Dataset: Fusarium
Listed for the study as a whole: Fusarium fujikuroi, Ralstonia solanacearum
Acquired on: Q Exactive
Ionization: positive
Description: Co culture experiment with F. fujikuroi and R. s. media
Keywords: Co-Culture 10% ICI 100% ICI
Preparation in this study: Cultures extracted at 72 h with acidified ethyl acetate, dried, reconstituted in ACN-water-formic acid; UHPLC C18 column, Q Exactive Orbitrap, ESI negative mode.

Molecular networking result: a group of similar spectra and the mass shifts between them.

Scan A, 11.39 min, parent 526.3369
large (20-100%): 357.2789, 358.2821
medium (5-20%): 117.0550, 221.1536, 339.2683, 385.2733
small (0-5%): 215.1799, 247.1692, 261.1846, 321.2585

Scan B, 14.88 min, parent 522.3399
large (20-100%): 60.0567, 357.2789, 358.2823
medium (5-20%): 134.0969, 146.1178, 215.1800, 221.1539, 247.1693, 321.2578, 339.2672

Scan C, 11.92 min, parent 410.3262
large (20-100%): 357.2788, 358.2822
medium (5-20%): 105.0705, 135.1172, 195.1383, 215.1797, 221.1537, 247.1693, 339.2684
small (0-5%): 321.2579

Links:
B vs C: delta m/z 112.0137, +C5H4O3
A vs C: delta m/z 116.0107, +C4H4O4

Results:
C: Peaks explained: 357.2788 C24H37O2+, 339.2684 C24H35O+, 215.1797 C16H23+, 105.0705 C8H9+. [M+NH4]+ of Deoxycholic acid (C24H40O4); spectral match. CC(CCC(=O)O)C1CCC2C3CCC4CC(O)CCC4(C)C3CC(O)C12C The isomer ChenoDeoxyCholic acid (CC(CCC(=O)O)C1CCC2C3C(O)CC4CC(O)CCC4(C)C3CCC12C) fits about as well. Belongs to Steroids and steroid derivatives.
B: Ion formula C29H48NO7+; adduct and structure open. Class: Steroids and steroid derivatives.
A: Formula C28H44O8 ([M+NH4]+), rings plus double bonds: 7. No structure assigned.
